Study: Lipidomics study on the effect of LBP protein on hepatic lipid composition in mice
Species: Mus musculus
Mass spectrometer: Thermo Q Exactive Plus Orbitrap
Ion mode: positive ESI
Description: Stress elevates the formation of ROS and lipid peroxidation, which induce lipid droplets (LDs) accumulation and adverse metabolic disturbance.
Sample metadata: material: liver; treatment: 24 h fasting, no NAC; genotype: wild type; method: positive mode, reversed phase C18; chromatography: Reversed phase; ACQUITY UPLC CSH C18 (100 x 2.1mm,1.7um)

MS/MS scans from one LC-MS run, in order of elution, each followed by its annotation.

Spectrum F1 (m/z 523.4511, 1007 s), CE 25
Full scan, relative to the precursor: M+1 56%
95.086:13(C7H11+) 109.101:12(C8H13+) 119.085:12(C9H11+) 123.117:26(C9H15+)
143.085:16(C11H11+) 145.101:48(C11H13+) 169.101:13(C13H13+) 171.117:21(C13H15+)
183.116:13(C14H15+) 185.132:13(C14H17+) 197.132:25(C15H17+) 211.148:44(C16H19+)
267.210:100(C20H27+) 523.453:42(precursor)
Identity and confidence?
Composition C36H59O2+; not identified further.
Possible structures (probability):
  CCCCCCCCCCCCCCCC(=O)OCC=C(C)C=CC=C(C)C#CC1=C(C)CCCC1(C)C as [M+H]+ (in silico) 7%
  CCCCCCCCCCCCCCCC(=O)OCC=C(C)C(O)C#CC(C)=CCC1=C(C)CCCC1(C)C as [M+H-H2O]+ 3%
  not listed 90%

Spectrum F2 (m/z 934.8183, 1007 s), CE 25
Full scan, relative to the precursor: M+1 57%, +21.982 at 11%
81.070:32(C6H9+) 83.086:48(C6H11+) 85.102:63(C6H13+) 88.112:25
95.086:32(C7H11+) 97.101:49(C7H13+) 102.128:100 109.101:23(C8H13+)
111.117:28(C8H15+) 585.524:41(C39H69O3+) 589.555:94(C39H73O3+) 613.554:65(C41H73O3+)
635.537:25 651.533:86(C43H71O4+)
Which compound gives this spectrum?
Composition C61H108NO5+; not identified further.

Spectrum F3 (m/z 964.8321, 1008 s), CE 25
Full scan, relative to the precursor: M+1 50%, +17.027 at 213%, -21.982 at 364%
81.070:23(C6H9+) 83.086:13(C6H11+) 95.086:25(C7H11+) 97.102:12(C7H13+)
109.101:17(C8H13+) 121.101:12(C9H13+) 123.117:10(C9H15+) 131.085:10(C10H11+)
311.236:10(C22H31O+) 617.549:39(C40H73O4+) 619.565:100(C40H75O4+) 649.518:19(C43H69O4+)
665.549:14(C44H73O4+) 667.565:10(C44H75O4+)
Which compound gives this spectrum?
C62H110NO6+; most likely C62H106O6 as [M+NH4]+. No structure assigned. Likely class: Glycerolipids.

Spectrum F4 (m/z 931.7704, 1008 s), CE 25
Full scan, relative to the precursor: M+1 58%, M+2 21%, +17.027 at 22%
81.070:1(C6H9+) 95.086:1(C7H11+) 232.930:1 264.268:1
327.229:1(C20H32NaO2+) 339.288:1(C19H40NaO3+) 341.303:1 605.548:3(C37H74NaO4+)
625.518:2 627.532:5(C39H72NaO4+) 647.500:6(C41H68NaO4+) 649.516:6(C41H70NaO4+)
675.531:1(C43H72NaO4+) 931.769:100(precursor)
What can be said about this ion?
C59H104NaO6+; most likely C59H104O6 as [M+Na]+. No structure assigned. Likely class: Glycerolipids.

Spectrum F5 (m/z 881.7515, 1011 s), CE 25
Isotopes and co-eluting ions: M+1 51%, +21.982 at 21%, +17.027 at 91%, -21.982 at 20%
95.086:2(C7H11+) 97.970:3 577.518:7 579.525:3
580.527:4 581.531:4(C40H69O2+) 582.534:2 599.500:11(C37H68NaO4+)
603.535:4 606.544:2 607.543:2(C40H72NaO2+) 608.550:1(C40H73NaO2+•)
625.515:7(C39H70NaO4+) 881.754:100(precursor)
Which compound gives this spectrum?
C55H102NaO6+; most likely C55H102O6 as [M+Na]+. No structure assigned. Likely class: Glycerolipids.

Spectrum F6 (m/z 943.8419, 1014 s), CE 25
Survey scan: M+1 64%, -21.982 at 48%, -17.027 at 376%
81.070:85(C6H9+) 88.112:100(C5H14N+) 95.086:55(C7H11+) 109.101:54(C8H13+)
121.101:51(C9H13+) 133.101:37(C10H13+) 135.117:36(C10H15+) 301.221:71
575.502:41 577.518:72 593.539:36 603.530:47(C34H71N2O6+)
643.557:40(C41H73NO4+•) 646.576:36(C41H76NO4+)
Which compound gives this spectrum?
Composition C59H111N2O6+; not identified further. This ion alone may not settle the call.

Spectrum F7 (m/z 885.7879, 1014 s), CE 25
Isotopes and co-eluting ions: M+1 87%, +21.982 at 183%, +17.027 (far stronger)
81.070:19(C6H9+) 83.086:14(C6H11+) 95.086:25(C7H11+) 97.101:13(C7H13+)
109.101:17(C8H13+) 341.304:17(C21H41O3+) 527.481:20(C36H63O2+) 545.492:19(C36H65O3+)
601.518:52(C39H69O4+) 603.534:42(C39H71O4+) 605.550:16(C39H73O4+) 629.550:13(C41H73O4+)
867.778:10(C57H103O5+ (H2O lost)) 885.787:100(precursor)
What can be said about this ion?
C57H105O6+; most likely C57H104O6 as [M+H]+. No structure assigned.

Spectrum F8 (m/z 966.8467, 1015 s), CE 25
81.070:53(C6H9+) 83.086:24(C6H11+) 95.086:58(C7H11+) 97.101:25(C7H13+)
109.101:35(C8H13+) 121.101:34(C9H13+) 135.117:23(C10H15+) 617.550:100(C40H73O4+)
619.565:73(C40H75O4+) 645.581:53(C42H77O4+) 651.534:79(C43H71O4+) 653.550:33(C43H73O4+)
667.565:63(C44H75O4+) 669.582:53(C44H77O4+)
What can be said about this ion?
Composition C62H112NO6+; not identified further. Likely class: Glycerolipids.

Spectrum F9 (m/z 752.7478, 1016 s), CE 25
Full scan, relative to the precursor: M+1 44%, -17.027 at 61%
81.070:29(C6H9+) 83.086:58(C6H11+) 85.102:35(C6H13+) 95.086:46(C7H11+)
97.101:62(C7H13+) 109.101:33(C8H13+) 111.117:36(C8H15+) 123.117:21(C9H15+)
125.132:20(C9H17+) 219.210:18 237.221:23(C16H29O+) 239.236:97(C16H31O+)
255.231:24(C16H31O2+) 257.247:100(C16H33O2+)
Annotation?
C48H98NO4+; most likely C48H94O4 as [M+NH4]+. No structure assigned.
Possible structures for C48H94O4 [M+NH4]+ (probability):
  16-hexadecanoyloxyhexadecyl hexadecanoate, CCCCCCCCCCCCCCCC(=O)OCCCCCCCCCCCCCCCCOC(=O)CCCCCCCCCCCCCCC 18%
  1,2-O,O-dihexadecanoyl-1,2-hexadecanediol, CCCCCCCCCCCCCCCC(=O)OCC(CCCCCCCCCCCCCC)OC(=O)CCCCCCCCCCCCCCC 9%
  not listed 73%

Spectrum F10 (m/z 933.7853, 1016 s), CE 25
75.100:3 81.070:2(C6H9+) 95.086:2(C7H11+) 102.128:2
601.521:1(C39H69O4+) 621.483:2 623.500:2(C39H68NaO4+) 627.532:2(C39H72NaO4+)
629.549:2 631.564:3(C39H76NaO4+) 649.519:2(C41H70NaO4+) 651.531:4(C41H72NaO4+)
653.547:5(C41H74NaO4+) 933.786:100(precursor)
Best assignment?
Tentative composition C59H106NaO6+.

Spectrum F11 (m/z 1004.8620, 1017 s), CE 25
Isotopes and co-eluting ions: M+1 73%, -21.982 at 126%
81.070:17(C6H9+) 83.086:10(C6H11+) 91.055:8(C7H7+) 93.070:8(C7H9+)
95.086:20(C7H11+) 97.101:9(C7H13+) 109.101:12(C8H13+) 121.101:10(C9H13+)
135.117:9(C10H15+) 311.236:10 649.518:20(C43H69O4+) 659.596:100(C43H79O4+)
677.550:10(C45H73O4+) 705.581:18(C47H77O4+)
Which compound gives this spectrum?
C65H114NO6+; most likely C65H110O6 as [M+NH4]+. No structure assigned. Likely class: Glycerolipids.

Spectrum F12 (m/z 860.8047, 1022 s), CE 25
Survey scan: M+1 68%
81.070:14(C6H9+) 83.086:28(C6H11+) 85.102:23(C6H13+) 95.086:17(C7H11+)
97.101:35(C7H13+) 109.101:10(C8H13+) 111.117:19(C8H15+) 123.117:7(C9H15+)
307.298:6 561.523:40(C37H69O3+) 563.538:100(C37H71O3+) 575.501:31
587.538:74(C39H71O3+) 601.516:15
Best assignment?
C55H106NO5+; most likely C55H102O5 as [M+NH4]+. No structure assigned. Likely class: Glycerolipids.

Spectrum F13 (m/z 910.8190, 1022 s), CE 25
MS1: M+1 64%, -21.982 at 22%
81.070:9(C6H9+) 83.086:7(C6H11+) 85.102:7(C6H13+) 93.070:5(C7H9+)
95.086:10(C7H11+) 97.101:7(C7H13+) 109.101:5(C8H13+) 119.085:5(C9H11+)
121.101:6(C9H13+) 240.268:6 563.538:11(C37H71O3+) 625.516:6
627.534:21(C41H71O4+) 653.549:100(C43H73O4+)
What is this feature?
C59H108NO5+; most likely C59H104O5 as [M+NH4]+. No structure assigned.

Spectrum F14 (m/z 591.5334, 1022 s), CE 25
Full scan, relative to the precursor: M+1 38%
81.070:14(C6H9+) 83.086:12(C6H11+) 85.102:8(C6H13+) 95.086:20(C7H11+)
97.101:11(C7H13+) 109.101:13(C8H13+) 111.117:5(C8H15+) 121.101:6(C9H13+)
123.117:6(C9H15+) 135.117:6(C10H15+) 149.132:3(C11H17+) 253.252:3(C17H33O+)
265.252:6 591.533:100(precursor)
Identity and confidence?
Composition C38H71O4+; not identified further.

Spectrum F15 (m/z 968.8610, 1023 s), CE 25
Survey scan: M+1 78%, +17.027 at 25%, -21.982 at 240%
81.070:15(C6H9+) 83.086:6(C6H11+) 88.112:11 95.086:15(C7H11+)
97.101:6(C7H13+) 109.101:10(C8H13+) 121.101:5(C9H13+) 123.117:7(C9H15+)
263.236:10(C18H31O+) 335.330:6(C23H43O+) 599.502:55(C39H67O4+) 601.520:5(C39H69O4+)
669.581:9(C44H77O4+) 671.596:100(C44H79O4+)
Which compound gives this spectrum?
C62H114NO6+; most likely C62H110O6 as [M+NH4]+. No structure assigned. Likely class: Glycerolipids.

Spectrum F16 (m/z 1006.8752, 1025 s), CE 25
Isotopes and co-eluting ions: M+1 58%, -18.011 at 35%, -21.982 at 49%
81.070:39(C6H9+) 91.055:18(C7H7+) 95.086:41(C7H11+) 109.101:26(C8H13+)
119.086:19(C9H11+) 121.101:25(C9H13+) 133.101:18(C10H13+) 203.179:32(C15H23+)
269.226:21(C20H29+) 631.565:25(C41H75O4+) 659.597:24(C43H79O4+) 685.612:100(C45H81O4+)
707.596:30(C47H79O4+) 709.612:26(C47H81O4+)
Annotation?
Composition C65H116NO6+; not identified further.

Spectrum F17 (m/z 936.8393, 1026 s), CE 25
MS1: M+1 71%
81.070:23(C6H9+) 83.086:21(C6H11+) 85.102:48(C6H13+) 95.086:23(C7H11+)
97.101:22(C7H13+) 102.128:14 109.101:16(C8H13+) 121.101:14(C9H13+)
591.570:100(C39H75O3+) 637.554:19(C43H73O3+) 651.533:74(C43H71O4+) 653.549:27(C43H73O4+)
654.540:15 679.565:50(C45H75O4+)
What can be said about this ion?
Tentative composition C61H110NO5+.

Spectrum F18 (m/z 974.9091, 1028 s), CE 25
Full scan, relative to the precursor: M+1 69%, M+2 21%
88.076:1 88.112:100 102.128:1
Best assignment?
Composition C62H120NO6+; not identified further. Likely class: Glycerolipids.

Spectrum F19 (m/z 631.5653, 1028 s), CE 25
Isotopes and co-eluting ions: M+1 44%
81.070:15(C6H9+) 83.086:13(C6H11+) 95.086:17(C7H11+) 97.101:12(C7H13+)
107.086:3(C8H11+) 109.101:11(C8H13+) 111.117:6(C8H15+) 121.101:9(C9H13+)
123.117:5(C9H15+) 135.117:9(C10H15+) 149.132:5(C11H17+) 265.250:6
293.283:7(C20H37O+) 631.564:100(precursor)
What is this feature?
Composition C41H75O4+; not identified further.

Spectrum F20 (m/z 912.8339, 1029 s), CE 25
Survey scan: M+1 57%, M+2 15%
81.070:11(C6H9+) 83.086:18(C6H11+) 85.102:39(C6H13+) 95.086:13(C7H11+)
97.101:18(C7H13+) 109.101:7(C8H13+) 111.117:11(C8H15+) 297.255:8
315.267:16(C22H35O+) 563.538:100(C37H71O3+) 613.555:31(C41H73O3+) 627.533:12(C41H71O4+)
639.570:15(C43H75O3+) 653.549:21
Identity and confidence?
C59H110NO5+; most likely C59H106O5 as [M+NH4]+. No structure assigned. Likely class: Glycerolipids.

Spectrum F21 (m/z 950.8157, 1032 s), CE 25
81.070:8(C6H9+) 83.086:4 88.112:100 89.116:17
95.086:9(C7H11+) 97.101:4 109.101:6(C8H13+) 121.101:4(C9H13+)
135.117:4 601.518:9(C39H69O4+) 603.533:11 605.547:12
651.533:15(C43H71O4+) 653.547:8
What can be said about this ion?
Composition C61H108NO6+; not identified further. Likely class: Glycerolipids.

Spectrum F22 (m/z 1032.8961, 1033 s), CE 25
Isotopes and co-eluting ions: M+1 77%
81.070:18(C6H9+) 83.086:11(C6H11+) 95.086:19(C7H11+) 97.101:11(C7H13+)
102.128:12 109.101:12(C8H13+) 121.101:10(C9H13+) 135.117:9(C10H15+)
293.226:9(C22H29+) 311.236:11(C22H31O+) 349.345:8 649.517:21
687.627:100(C45H83O4+) 733.612:19(C49H81O4+)
What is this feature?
Composition C67H118NO6+; not identified further. Likely class: Glycerolipids.

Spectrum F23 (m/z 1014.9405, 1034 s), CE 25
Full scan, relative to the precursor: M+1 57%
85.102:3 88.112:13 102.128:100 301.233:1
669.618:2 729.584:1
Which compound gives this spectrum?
Composition C65H124NO6+; not identified further. Likely class: Glycerolipids.

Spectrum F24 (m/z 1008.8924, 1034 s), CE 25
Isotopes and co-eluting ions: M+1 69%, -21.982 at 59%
81.070:43(C6H9+) 83.086:23(C6H11+) 95.086:49(C7H11+) 97.101:24(C7H13+)
109.101:31(C8H13+) 121.101:24(C9H13+) 315.267:26 625.518:26(C41H69O4+)
653.549:51(C43H73O4+) 659.596:100(C43H79O4+) 681.581:36(C45H77O4+) 685.612:29(C45H81O4+)
709.611:63(C47H81O4+) 711.628:33(C47H83O4+)
What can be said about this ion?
Composition C65H118NO6+; not identified further. Likely class: Glycerolipids.

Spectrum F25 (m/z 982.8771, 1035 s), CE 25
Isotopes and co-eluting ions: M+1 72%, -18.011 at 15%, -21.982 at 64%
81.070:38(C6H9+) 95.086:43(C7H11+) 97.101:19(C7H13+) 102.128:22
109.101:27(C8H13+) 315.267:27 599.503:29(C39H67O4+) 633.581:100(C41H77O4+)
653.550:25(C43H73O4+) 655.565:44(C43H75O4+) 659.596:23(C43H79O4+) 681.581:51(C45H77O4+)
683.596:45(C45H79O4+) 685.612:70(C45H81O4+)
What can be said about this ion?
Composition C63H116NO6+; not identified further. Likely class: Glycerolipids.

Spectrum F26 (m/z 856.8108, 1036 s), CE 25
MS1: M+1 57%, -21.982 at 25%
81.070:18(C6H9+) 83.086:25(C6H11+) 85.102:8(C6H13+) 95.086:20(C7H11+)
97.101:27(C7H13+) 109.101:12(C8H13+) 111.117:16(C8H15+) 123.117:9(C9H15+)
263.236:8 559.544:100(C38H71O2+) 582.541:12 583.547:9(C40H71O2+)
599.501:9 600.506:13
Identity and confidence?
Level 4: C56H102O4 | [M+NH4]+.

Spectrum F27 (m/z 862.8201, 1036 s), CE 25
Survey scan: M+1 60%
81.070:12(C6H9+) 83.086:33(C6H11+) 85.101:20(C6H13+) 95.086:14(C7H11+)
97.101:37(C7H13+) 109.101:11(C8H13+) 111.117:22(C8H15+) 125.132:7(C9H17+)
563.538:99 565.535:6 575.501:7 577.517:38(C37H69O4+)
589.554:100(C39H73O3+) 603.532:9
Best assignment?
C55H108NO5+; most likely C55H104O5 as [M+NH4]+. No structure assigned. Likely class: Glycerolipids.

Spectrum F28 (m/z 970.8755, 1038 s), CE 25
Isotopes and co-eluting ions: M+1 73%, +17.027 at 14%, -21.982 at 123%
81.070:23(C6H9+) 83.086:11(C6H11+) 88.112:24 95.086:22(C7H11+)
97.101:10(C7H13+) 109.101:16(C8H13+) 121.101:10(C9H13+) 123.116:10(C9H15+)
135.116:9(C10H15+) 263.236:10 599.500:13 601.517:73(C39H69O4+)
671.596:72(C44H79O4+) 673.611:100(C44H81O4+)
What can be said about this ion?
Composition C62H116NO6+; not identified further. Likely class: Glycerolipids.

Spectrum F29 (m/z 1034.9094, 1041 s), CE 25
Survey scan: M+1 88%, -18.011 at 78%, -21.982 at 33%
81.070:70(C6H9+) 88.112:72 95.086:71(C7H11+) 102.128:56
109.102:38(C8H13+) 119.086:37(C9H11+) 123.116:32(C9H15+) 131.085:33(C10H11+)
135.116:33(C10H15+) 203.179:38(C15H23+) 649.519:57(C43H69O4+) 687.629:100(C45H83O4+)
713.644:96(C47H85O4+) 737.644:81(C49H85O4+)
Best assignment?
Composition C67H120NO6+; not identified further. Likely class: Glycerolipids.

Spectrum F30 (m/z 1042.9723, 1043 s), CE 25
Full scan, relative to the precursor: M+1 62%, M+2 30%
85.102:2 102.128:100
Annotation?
Composition C67H128NO6+; not identified further. Likely class: Glycerolipids.
